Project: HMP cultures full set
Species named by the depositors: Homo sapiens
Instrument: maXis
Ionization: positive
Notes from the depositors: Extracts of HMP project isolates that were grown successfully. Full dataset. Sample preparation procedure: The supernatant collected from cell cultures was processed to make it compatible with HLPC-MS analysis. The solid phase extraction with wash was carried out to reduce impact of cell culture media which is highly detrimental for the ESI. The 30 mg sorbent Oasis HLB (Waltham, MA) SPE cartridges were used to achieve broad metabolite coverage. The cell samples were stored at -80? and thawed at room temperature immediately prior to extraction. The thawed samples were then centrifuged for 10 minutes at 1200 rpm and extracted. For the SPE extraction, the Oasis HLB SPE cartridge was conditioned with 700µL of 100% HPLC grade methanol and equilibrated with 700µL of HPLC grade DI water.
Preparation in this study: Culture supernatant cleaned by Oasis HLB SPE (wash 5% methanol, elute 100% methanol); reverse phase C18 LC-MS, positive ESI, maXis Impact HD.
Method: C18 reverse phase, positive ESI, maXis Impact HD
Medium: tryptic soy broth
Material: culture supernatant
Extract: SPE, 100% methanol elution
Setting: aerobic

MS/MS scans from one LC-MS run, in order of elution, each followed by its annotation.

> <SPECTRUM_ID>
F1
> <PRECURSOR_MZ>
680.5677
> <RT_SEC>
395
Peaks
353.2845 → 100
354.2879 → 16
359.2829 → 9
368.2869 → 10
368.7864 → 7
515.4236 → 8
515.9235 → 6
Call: Unknown.

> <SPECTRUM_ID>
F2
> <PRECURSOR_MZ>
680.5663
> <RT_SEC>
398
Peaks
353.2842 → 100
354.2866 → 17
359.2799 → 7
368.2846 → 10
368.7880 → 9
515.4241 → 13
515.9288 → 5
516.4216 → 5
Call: Unknown.

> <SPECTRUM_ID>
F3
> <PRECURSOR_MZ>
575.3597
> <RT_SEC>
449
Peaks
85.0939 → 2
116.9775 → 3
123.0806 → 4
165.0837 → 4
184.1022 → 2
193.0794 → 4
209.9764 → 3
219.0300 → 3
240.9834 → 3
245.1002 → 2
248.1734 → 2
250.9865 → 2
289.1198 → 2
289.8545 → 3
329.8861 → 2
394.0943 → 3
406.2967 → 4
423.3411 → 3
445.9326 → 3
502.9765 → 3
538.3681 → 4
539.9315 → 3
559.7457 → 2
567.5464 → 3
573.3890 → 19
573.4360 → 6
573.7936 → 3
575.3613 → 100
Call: No annotation.

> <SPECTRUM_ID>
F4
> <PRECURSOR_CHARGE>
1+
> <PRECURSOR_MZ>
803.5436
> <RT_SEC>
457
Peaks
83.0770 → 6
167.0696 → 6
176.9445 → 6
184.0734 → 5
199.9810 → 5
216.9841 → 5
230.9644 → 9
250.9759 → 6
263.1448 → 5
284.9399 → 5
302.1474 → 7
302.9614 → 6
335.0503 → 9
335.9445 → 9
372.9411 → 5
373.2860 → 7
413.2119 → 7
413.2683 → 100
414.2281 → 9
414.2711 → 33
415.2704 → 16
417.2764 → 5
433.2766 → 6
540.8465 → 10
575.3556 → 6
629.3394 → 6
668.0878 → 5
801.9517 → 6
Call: Composition C48H76NaO8+; not identified further. Likely class: Steroids and steroid derivatives.
Peaks:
  m/z 167.0696 C9H11O3+
  m/z 413.2683 C26H37O4+
  m/z 415.2704 C22H39O7+
